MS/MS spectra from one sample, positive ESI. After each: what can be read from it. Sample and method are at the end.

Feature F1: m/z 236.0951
strong (>30%): 69.0702 [C5H9+ loss of C4H9NO4S] 97.0648 [C6H9O+ loss of C3H9NO3S] 115.0754 [C6H11O2+ loss of C3H7NO2S] 219.0685 [C9H15O4S+ loss of NH3]
medium (5-30%): 55.0183 [C3H3O+ loss of C6H15NO3S] 73.0650 [C4H9O+ loss of C5H9NO3S] 87.0263 [C4H7S+ loss of C5H11NO4] 101.0420 [C5H9S+ loss of C4H9NO4] 129.0370 [C6H9OS+ loss of C3H9NO3] 236.0950 [C9H18NO4S+ precursor]
What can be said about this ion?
The ion is C9H18NO4S+. Class: Carboxylic acids and derivatives. Confidence 1.00. RT 1.4 min.

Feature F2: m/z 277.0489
strong (>30%): 86.0059 [C3H4NS+ loss of C6H9NO6] 102.0550 [C4H8NO2+ loss of C5H5NO4S] 132.0116 [C4H6NO2S+ loss of C5H7NO4] 176.0016 [C5H6NO4S+ loss of C4H7NO2] 213.0329 [C8H9N2O3S+ loss of CH2O2 + H2O] 231.0434 [C8H11N2O4S+ loss of CH2O2] 259.0381 [C9H11N2O5S+ loss of H2O]
medium (5-30%): 167.0275 [C7H7N2OS+ loss of C2H6O5] 187.0176 [C6H7N2O3S+ loss of C3H6O3] 277.0484 [C9H13N2O6S+ precursor]
What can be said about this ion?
Ion C9H13N2O6S+, likely [M+H]+ of C9H12N2O6S; structure open. Class: Carboxylic acids and derivatives. Confidence 0.96. RT 1.5 min.
Possible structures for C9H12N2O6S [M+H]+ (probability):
- 0.20 CC(O)C(NC(=O)C1=NC(C(=O)O)CS1)C(=O)O (in silico)
- 0.80 something else

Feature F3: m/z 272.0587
strong (>30%): 140.0167 [C6H6NOS+ loss of C5H8O4] 166.0322 [C8H8NOS+ loss of C3H6O4] 208.0429 [C10H10NO2S+ loss of CH2O2 + H2O]
medium (5-30%): 167.0161 [C8H7O2S+ loss of C3H7NO3] 182.0271 [C8H8NO2S+ loss of C3H6O3] 194.0274 [C9H8NO2S+ loss of C2H6O3] 209.0463 226.0533 [C10H12NO3S+ loss of CH2O2] 272.0586 [C11H14NO5S+ precursor]
weak (<5%): 167.0356
Which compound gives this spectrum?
Ion C11H14NO5S+, likely [M+H]+ of C11H13NO5S; structure open. Confidence 0.99. RT 1.5 min.
Possible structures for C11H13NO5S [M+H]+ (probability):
- 0.22 CC(=O)Nc1ccc(O)c(SCC(O)C(=O)O)c1 (in silico)
- 0.78 something else

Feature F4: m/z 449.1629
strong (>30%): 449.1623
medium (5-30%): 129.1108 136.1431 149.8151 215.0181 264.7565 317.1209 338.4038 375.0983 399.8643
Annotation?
No confident match or formula. RT 1.8 min.

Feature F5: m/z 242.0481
strong (>30%): 182.0271 [C8H8NO2S+ loss of C2H4O2]
medium (5-30%): 154.0322 [C7H8NOS+ loss of C3H4O3] 183.0308 196.0429 [C9H10NO2S+ loss of CH2O2] 224.0375 [C10H10NO3S+ loss of H2O]
weak (<5%): 110.0601 140.0166 242.0479 [C10H12NO4S+ precursor]
Best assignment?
Ion C10H12NO4S+, likely [M+H]+ of C10H11NO4S; structure open. Confidence 0.89. RT 2.0 min.
Possible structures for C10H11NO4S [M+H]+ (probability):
- 0.50 2-(5-acetamido-2-hydroxyphenyl)sulfanylacetic acid, CC(=O)Nc1ccc(O)c(SCC(=O)O)c1
- 0.50 something else

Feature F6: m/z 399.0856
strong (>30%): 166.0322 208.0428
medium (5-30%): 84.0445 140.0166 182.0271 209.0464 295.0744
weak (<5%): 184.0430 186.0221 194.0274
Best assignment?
Unassigned. RT 1.6 min.

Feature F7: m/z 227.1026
strong (>30%): 72.0810 [C4H10N+ loss of C6H5NO4] 122.0965 [C8H12N+ loss of C2H3NO4] 139.1232 [C8H15N2+ loss of C2O4]
medium (5-30%): 90.9766 120.0807 [C8H10N+ loss of C2H5NO4] 123.0999 164.0706 [C9H10NO2+ loss of CH5NO2] 191.0816 [C10H11N2O2+ loss of 2 H2O] 227.1026 [C10H15N2O4+ precursor]
weak (<5%): 73.0843
What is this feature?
Ion C10H15N2O4+, likely [M+H]+ of C10H14N2O4; structure open. Confidence 0.90. RT 1.6 min.

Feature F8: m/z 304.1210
strong (>30%): 109.0648 [C7H9O+ loss of C6H13NO4S] 122.0271 [C3H8NO2S+ loss of C10H14O3]
medium (5-30%): 57.0339 [C3H5O+] 79.0543 [C6H7+] 81.0700 [C6H9+] 91.0542 [C7H7+] 107.0855 [C8H11+ loss of C5H11NO5S] 119.0856 [C9H11+ loss of C4H11NO5S] 147.0806 [C10H11O+ loss of C3H11NO4S] 165.0910 [C10H13O2+ loss of C3H9NO3S]
What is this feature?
Ion C13H22NO5S+, likely [M+H]+ of C13H21NO5S; structure open. Confidence 0.97. RT 2.0 min.

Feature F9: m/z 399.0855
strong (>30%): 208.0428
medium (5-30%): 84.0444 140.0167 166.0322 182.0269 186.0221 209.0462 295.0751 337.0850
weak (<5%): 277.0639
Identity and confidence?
No annotation. RT 1.8 min.

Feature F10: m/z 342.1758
strong (>30%): 117.0910 [C6H13O2+] 127.0754 [C7H11O2+]
medium (5-30%): 70.0655 85.0284 [C4H5O2+] 86.0965 99.0804 [C6H11O+] 116.0708 133.0863 [C6H13O3+] 163.0965 [C7H15O4+ loss of C6H13NO5] 325.0857
What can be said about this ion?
Ion C13H28NO9+, likely [M+NH4]+ of C13H24O9; structure open. Class: Fatty Acyls. Confidence 0.93. RT 2.0 min.

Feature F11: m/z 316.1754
strong (>30%): 85.0285 [C4H5O2+] 137.0599 [C8H9O2+ loss of C7H17NO4] 316.1752 [C15H26NO6+ precursor]
medium (5-30%): 60.0811 [C3H10N+] 109.0649 [C7H9O+] 152.0318 155.0703 [C8H11O3+ loss of C7H15NO3] 173.0810 [C8H13O4+ loss of C7H13NO2] 188.0684 257.1015 [C12H17O6+ loss of C3H9N]
Identity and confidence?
Level 3: CAR 8:2;O2 | C15H25NO6 | [M+H]+. RT 1.8 min.

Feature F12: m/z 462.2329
strong (>30%): 265.1433 [C15H21O4+ loss of C6H15NO6]
medium (5-30%): 135.0804 [C9H11O+] 165.0913 [C10H13O2+] 175.0755 [C11H11O2+] 187.1121 [C13H15O+] 201.1284 [C14H17O+] 203.1069 [C13H15O2+] 229.1223 [C15H17O2+] 247.1327 [C15H19O3+] 266.1463
Which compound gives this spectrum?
Ion C21H36NO10+, likely [M+NH4]+ of C21H32O10; structure open. Class: Prenol lipids. Confidence 0.98. RT 1.9 min.
Possible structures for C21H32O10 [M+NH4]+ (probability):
- 0.27 dihydrophaseic acid 4-O-glucoside, CC(C=CC1(O)C2(C)COC1(C)CC(OC1OC(CO)C(O)C(O)C1O)C2)=CC(=O)O
- 0.05 CC1C2(OC3OC(CO)C(O)C(O)C3O)CC34CC(=O)OC3(CC(O)C4C)C1(C)CO2
- 0.68 something else

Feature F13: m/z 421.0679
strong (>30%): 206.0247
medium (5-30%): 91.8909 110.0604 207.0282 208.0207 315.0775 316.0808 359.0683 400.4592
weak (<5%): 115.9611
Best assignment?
Unassigned. RT 1.6 min.

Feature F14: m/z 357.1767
strong (>30%): 163.0865 [C9H11N2O+ loss of C6H14N2O5] 175.0867 [C10H11N2O+ loss of C5H14N2O5] 297.1442 [C14H21N2O5+ loss of CH4N2O] 340.1498 [C15H22N3O6+ loss of NH3]
medium (5-30%): 70.0653 [C4H8N+] 86.0963 [C5H12N+] 90.9766 211.1081 [C10H15N2O3+ loss of C5H10N2O3] 243.1126 [C14H15N2O2+ loss of CH10N2O4] 279.1336 [C14H19N2O4+ loss of CH6N2O2]
What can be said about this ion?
The ion is C15H25N4O6+. Class: Benzene and substituted derivatives. Confidence 0.99. RT 1.8 min.

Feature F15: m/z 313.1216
strong (>30%): 74.0239 [C2H4NO2+] 84.0808 [C5H10N+] 208.0427 [C10H10NO2S+ loss of C4H11NO2] 267.1161 [C13H19N2O2S+ loss of CH2O2]
medium (5-30%): 130.0865 [C6H12NO2+ loss of C8H9NO2S] 140.0166 [C6H6NOS+ loss of C8H15NO3] 166.0322 [C8H8NOS+ loss of C6H13NO3] 182.0271 [C8H8NO2S+ loss of C6H13NO2] 184.0427 [C8H10NO2S+ loss of C6H11NO2] 296.0949 [C14H18NO4S+ loss of NH3]
Best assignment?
Ion C14H21N2O4S+, likely [M+H]+ of C14H20N2O4S; structure open. Class: Carboxylic acids and derivatives. Confidence 0.88. RT 2.1 min.

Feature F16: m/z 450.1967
strong (>30%): 69.0338 [C4H5O+] 85.0284 [C4H5O2+] 87.0441 [C4H7O2+] 97.0284 [C5H5O2+] 115.0390 [C5H7O3+] 133.0497 [C5H9O4+] 145.0649 [C10H9O+]
medium (5-30%): 121.0649 [C8H9O+] 163.0753 [C10H11O2+] 217.0859 [C13H13O3+]
Identity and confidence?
[M+NH4]+ of C19H28O11: osmanthuside H, OCC1(O)COC(OCC2OC(OCCc3ccc(O)cc3)C(O)C(O)C2O)C1O, or an isomer much like it. Class: Phenols. Confidence 0.92. RT 2.1 min.

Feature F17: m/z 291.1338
strong (>30%): 273.1231 [C15H17N2O3+ loss of H2O] 291.1337 [C15H19N2O4+ precursor]
medium (5-30%): 227.1177 [C14H15N2O+ loss of CH2O2 + H2O] 245.1282 [C14H17N2O2+ loss of CH2O2] 274.1264
weak (<5%): 152.9917 214.1095 232.8999 246.1318 255.1118
Annotation?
Ion C15H19N2O4+, likely [M+H]+ of C15H18N2O4; structure open. Confidence 0.93. RT 1.7 min.

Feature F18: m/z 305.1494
strong (>30%): 273.1231 [C15H17N2O3+ loss of CH4O] 305.1491 [C16H21N2O4+ precursor]
medium (5-30%): 84.0808 [C5H10N+] 86.0965 [C5H12N+] 90.9765 227.1179 [C14H15N2O+ loss of C2H6O3] 245.1285 [C14H17N2O2+ loss of C2H4O2] 248.1274 [C14H18NO3+ loss of C2H3NO] 274.1264 287.1388 [C16H19N2O3+ loss of H2O]
Identity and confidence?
Best ion formula, uncertain: C16H21N2O4+. Confidence 0.62. RT 2.2 min.

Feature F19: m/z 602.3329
strong (>30%): 70.0654 [C4H8N+] 86.0965 [C5H12N+] 129.1025 [C6H13N2O+] 170.0924 [C7H12N3O2+] 218.0958 244.1655 [C11H22N3O3+] 246.0905
medium (5-30%): 147.1129 [C6H15N2O2+] 226.1550 [C11H20N3O2+] 359.1749 [C15H27N4O4S+]
What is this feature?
Ion C26H48N7O7S+, likely [M+H]+ of C26H47N7O7S; structure open. Class: Polypeptides. Confidence 0.97. RT 2.1 min.

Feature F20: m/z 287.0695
strong (>30%): 140.0167 [C6H6NOS+ loss of C5H9NO4] 182.0272 [C8H8NO2S+ loss of C3H7NO3] 242.0228 270.0430 [C11H12NO5S+ loss of NH3]
medium (5-30%): 86.0965 [C5H12N+] 90.9766 208.0431 [C10H10NO2S+ loss of CH5NO3] 231.0071 [C7H7N2O5S+ loss of C4H8] 252.0327 [C11H10NO4S+ loss of H2O + NH3] 271.0462
Which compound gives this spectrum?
The ion is C11H15N2O5S+. Confidence 0.99. RT 1.4 min.

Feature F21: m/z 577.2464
strong (>30%): 132.1021 [C6H14NO2+] 145.0609 [C5H9N2O3+] 159.0764 [C6H11N2O3+] 187.0715 [C7H11N2O4+] 260.0879 [C9H14N3O6+]
medium (5-30%): 60.0448 [C2H6NO+] 86.0965 [C5H12N+] 88.0393 [C3H6NO2+] 247.1288 [C10H19N2O5+] 274.1037 [C10H16N3O6+]
Annotation?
Ion C22H37N6O12+, likely [M+H]+ of C22H36N6O12; structure open. Class: Carboxylic acids and derivatives. Confidence 0.97. RT 1.4 min.

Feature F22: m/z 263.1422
strong (>30%): 56.0499 [C3H6N+] 104.0528 [C4H10NS+ loss of C7H13NO3]
medium (5-30%): 61.0110 [C2H5S+] 74.0602 [C3H8NO+ loss of C8H15NO2S] 86.0965 [C5H12N+ loss of C6H11NO3S] 105.0561 132.1021 [C6H14NO2+ loss of C5H9NOS] 215.1390 [C10H19N2O3+ loss of CH4S] 218.1021 263.1421 [C11H23N2O3S+ precursor]
Identity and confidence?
Ion C11H23N2O3S+, likely [M+H]+ of C11H22N2O3S; structure open. Class: Carboxylic acids and derivatives. Confidence 0.98. RT 1.9 min.
Possible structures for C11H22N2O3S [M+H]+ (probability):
- 0.30 methionylisoleucine, CCC(C)C(NC(=O)C(N)CCSC)C(=O)O
- 0.17 Met-Leu, CSCCC(N)C(=O)NC(CC(C)C)C(=O)O
- 0.53 something else

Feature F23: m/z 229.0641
strong (>30%): 156.0114 [C6H6NO2S+ loss of C3H7NO] 212.0377 [C9H10NO3S+ loss of NH3] 229.0640 [C9H13N2O3S+ precursor]
medium (5-30%): 108.0444 [C6H6NO+ loss of C3H7NO2S] 125.0711 [C6H9N2O+ loss of C3H4O2S] 158.0964 181.0972 [C9H13N2O2+ loss of OS] 186.0585 [C8H12NO2S+ loss of HNCO] 198.0225 [C8H8NO3S+ loss of CH5N] 213.0413
Best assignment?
The ion is C9H13N2O3S+. Class: Carboxylic acids and derivatives. Confidence 0.99. RT 2.2 min.

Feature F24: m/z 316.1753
strong (>30%): 85.0284 [C4H5O2+] 86.0964 [C5H12N+] 97.0648 [C6H9O+] 137.0600 [C8H9O2+ loss of C7H17NO4] 159.1127 173.1286 316.1756 [C15H26NO6+ precursor]
medium (5-30%): 60.0812 [C3H10N+] 72.0810 [C4H10N+] 187.1078
What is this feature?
Level 3: CAR 8:2;O2 | C15H25NO6 | [M+H]+. RT 2.1 min.

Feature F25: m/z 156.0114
strong (>30%): 108.0444 [C6H6NO+ loss of OS] 128.0166 [C5H6NOS+ loss of CO] 156.0114 [C6H6NO2S+ precursor]
medium (5-30%): 80.0496 [C5H6N+ loss of CO2S] 106.9920 110.0713 113.9637 [C3NO2S+ loss of C3H6] 125.0026
weak (<5%): 72.0810 72.9373
Annotation?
Ion C6H6NO2S+, likely [M+H]+ of C6H5NO2S; structure open. Confidence 0.92. RT 2.1 min.

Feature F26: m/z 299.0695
strong (>30%): 140.0166 [C6H6NOS+ loss of C6H9NO4] 166.0321 [C8H8NOS+ loss of C4H7NO4] 182.0271 [C8H8NO2S+ loss of C4H7NO3] 208.0428 [C10H10NO2S+ loss of C2H5NO3]
medium (5-30%): 89.0596 [C4H9O2+] 108.0444 [C6H6NO+ loss of C6H9NO4S] 194.0271 [C9H8NO2S+ loss of C3H7NO3] 239.0481 [C10H11N2O3S+ loss of C2H4O2] 257.0594 [C10H13N2O4S+ loss of C2H2O] 271.0749 [C11H15N2O4S+ loss of CO]
Identity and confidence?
Ion C12H15N2O5S+, likely [M+H]+ of C12H14N2O5S; structure open. Class: Carboxylic acids and derivatives. Confidence 0.94. RT 1.5 min.
Possible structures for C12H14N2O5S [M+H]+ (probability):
- 0.21 CC(=O)Nc1ccc(O)c(SCC(NC=O)C(=O)O)c1 (in silico)
- 0.79 something else

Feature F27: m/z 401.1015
strong (>30%): 140.0166 [C6H6NOS+] 166.0321 [C8H8NOS+] 182.0271 [C8H8NO2S+] 208.0427 [C10H10NO2S+ loss of C6H11NO6] 271.0744 [C11H15N2O4S+ loss of C5H6O4]
medium (5-30%): 70.0654 [C4H8N+] 85.0284 [C4H5O2+] 209.0462 225.0687 [C10H13N2O2S+ loss of C6H8O6] 383.0905 [C16H19N2O7S+ loss of H2O]
Best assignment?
Ion C16H21N2O8S+, likely [M+H]+ of C16H20N2O8S; structure open. Class: Carboxylic acids and derivatives. Confidence 0.96. RT 1.9 min.

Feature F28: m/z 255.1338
strong (>30%): 196.0608 [C9H10NO4+ loss of C3H9N] 220.0968 [C12H14NO3+ loss of H2O + NH3] 238.1075 [C12H16NO4+ loss of NH3] 255.1338 [C12H19N2O4+ precursor]
medium (5-30%): 72.0810 [C4H10N+ loss of C8H9NO4] 89.0597 [C4H9O2+ loss of C8H10N2O2] 150.0551 [C8H8NO2+ loss of C4H11NO2] 152.1070 [C9H14NO+ loss of C3H5NO3] 166.0500 [C8H8NO3+ loss of C4H11NO] 239.1485
What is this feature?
The ion is C12H19N2O4+. Confidence 0.98. RT 1.5 min.

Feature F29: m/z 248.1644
strong (>30%): 248.1642 [C15H22NO2+ precursor]
medium (5-30%): 233.1408 [C14H19NO2+•]
weak (<5%): 86.0964 [C5H12N+ loss of C10H10O2] 186.0914 [C12H12NO+ loss of C3H10O] 215.1304 234.1442
Identity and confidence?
The ion is C15H22NO2+. Confidence 0.96. RT 1.8 min.
Possible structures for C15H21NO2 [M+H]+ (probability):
- 0.10 1-butyl-6,7-dimethoxy-3,4-dihydroisoquinoline, CCCCC1=NCCc2cc(OC)c(OC)cc21
- 0.03 Naxagolide, CCCN1CCOC2c3cc(O)ccc3CCC21
- 0.87 something else

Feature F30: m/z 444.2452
strong (>30%): 70.0653 [C4H8N+] 217.1181 [C9H17N2O4+] 229.1544 [C11H21N2O3+]
medium (5-30%): 86.0965 [C5H12N+] 91.8908 126.0550 [C6H8NO2+] 170.0922 [C7H12N3O2+] 171.0763 [C7H11N2O3+] 198.0877 [C8H12N3O3+] 230.1582
What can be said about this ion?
Ion C19H34N5O7+, likely [M+H]+ of C19H33N5O7; structure open. Class: Polypeptides. Confidence 0.93. RT 1.9 min.

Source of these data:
Sample origin: Homo sapiens
Mass spectrometer: Q Exactive
Preparation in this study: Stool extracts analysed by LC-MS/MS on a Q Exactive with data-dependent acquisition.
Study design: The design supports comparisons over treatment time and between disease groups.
Time: week 0
Material: feces
Clinical group: Crohn's disease
Data set: Untargeted Metabolomics Samples UCSD
